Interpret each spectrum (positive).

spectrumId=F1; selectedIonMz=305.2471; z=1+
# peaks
67.0533 : 62 <C5H7+>
81.0695 : 262 <C6H9+>
93.0692 : 348 <C7H9+>
107.0847 : 285 <C8H11+>
121.1009 : 276 <C9H13+>
135.1166 : 235 <C10H15+>
143.0846 : 53 <C11H11+>
149.1335 : 136
163.1478 : 139 <C12H19+>
177.1626 : 95 <C13H21+>
303.2308 : 308
305.2472 : 1000 <C20H33O2+ precursor>
//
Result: Composition C20H33O2+; not identified further. Likely class: Fatty Acyls. Estimated probability 1.00. Retention time: 15.6 min.

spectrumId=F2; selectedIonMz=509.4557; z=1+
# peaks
69.0693 : 62 <C5H9+>
81.0694 : 149 <C6H9+>
83.0853 : 169 <C6H11+>
95.0851 : 185 <C7H11+>
97.1008 : 169 <C7H13+>
109.1009 : 122 <C8H13+>
121.1011 : 187 <C9H13+>
123.1165 : 91 <C9H15+>
135.1166 : 188 <C10H15+>
139.1116 : 79 <C9H15O+>
149.1326 : 119 <C11H17+>
153.1271 : 77 <C10H17O+>
163.1483 : 92 <C12H19+>
219.2107 : 289 <C16H27+>
237.2215 : 1000 <C16H29O+>
255.2320 : 503 <C16H31O2+>
473.4352 : 92 <C32H57O2+ (loss of 2 H2O)>
491.4472 : 67
//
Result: Composition C32H61O4+; not identified further. Estimated probability 0.99. Retention time: 15.5 min.

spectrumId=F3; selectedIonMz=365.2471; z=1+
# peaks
81.0694 : 282 <C6H9+>
91.0537 : 253 <C7H7+>
93.0695 : 388 <C7H9+>
95.0853 : 246 <C7H11+>
105.0695 : 579 <C8H9+>
107.0854 : 290 <C8H11+>
109.1007 : 283 <C8H13+>
119.0852 : 493 <C9H11+>
121.1008 : 451 <C9H13+>
131.0850 : 257 <C10H11+>
133.0645 : 1000 <C9H9O+>
137.0956 : 410 <C9H13O+>
143.0853 : 306 <C11H11+>
145.1008 : 381 <C11H13+>
157.1009 : 552 <C12H13+>
161.0961 : 413 <C11H13O+>
203.1427 : 960 <C14H19O+>
263.2004 : 866 <C17H27O2+>
//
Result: Likely formula C25H32O2 ([M+H]+, ion C25H33O2+). Likely class: Prenol lipids. Estimated probability 0.96. Retention time: 15.3 min.
Candidates for C25H32O2 [M+H]+, with the chance of each: CC(C=O)=CC=CC=C(C)C=CC=C(C)C=CC1=C(C)C(=O)CCC1(C)C (in silico), p=0.09; CC(C=CC1=C(O)CCCC1(C)C)=CC=CC(C)=Cc1ccc(O)c(C)c1, p=0.04; none of these, p=0.87

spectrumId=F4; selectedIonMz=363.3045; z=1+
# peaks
81.0690 : 79 <C6H9+>
95.0851 : 70 <C7H11+>
109.1009 : 65 <C8H13+>
129.0695 : 53 <C10H9+>
142.0765 : 134 <C11H10+•>
155.0848 : 206 <C12H11+>
157.1007 : 1000 <C12H13+>
169.1009 : 74 <C13H13+>
181.1005 : 90 <C14H13+>
183.1166 : 233 <C14H15+>
195.1170 : 290 <C15H15+>
197.1317 : 140 <C15H17+>
209.1321 : 260 <C16H17+>
211.1465 : 96 <C16H19+>
223.1480 : 179 <C17H19+>
235.1479 : 74 <C18H19+>
251.1790 : 77 <C19H23+>
363.3042 : 711 <C27H39+ precursor>
//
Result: Composition C27H39+; not identified further. Estimated probability 0.99. Retention time: 15.6 min.

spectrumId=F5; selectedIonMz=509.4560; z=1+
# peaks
81.0691 : 130 <C6H9+>
83.0847 : 150 <C6H11+>
95.0848 : 169 <C7H11+>
97.1003 : 144 <C7H13+>
109.1004 : 102 <C8H13+>
111.1163 : 84 <C8H15+>
121.1006 : 163 <C9H13+>
123.1159 : 81 <C9H15+>
135.1161 : 149 <C10H15+>
137.1319 : 65 <C10H17+>
149.1315 : 110 <C11H17+>
163.1475 : 71 <C12H19+>
219.2102 : 300 <C16H27+>
237.2205 : 1000 <C16H29O+>
255.2307 : 556 <C16H31O2+>
256.2624 : 751
473.4328 : 97 <C32H57O2+ (loss of 2 H2O)>
491.4433 : 66 <C32H59O3+ (loss of H2O)>
//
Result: Composition C32H61O4+; not identified further. Estimated probability 1.00. Retention time: 15.6 min.

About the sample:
Species: Dichothrix
MS platform: impact II
Preparation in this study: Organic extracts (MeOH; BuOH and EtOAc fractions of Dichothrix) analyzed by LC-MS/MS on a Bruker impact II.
Extract: ethyl acetate
Study: Sea Urchin Feeding studies
Keywords: cyanobacteria, algae, sea urchin, molassamide, dictyol B
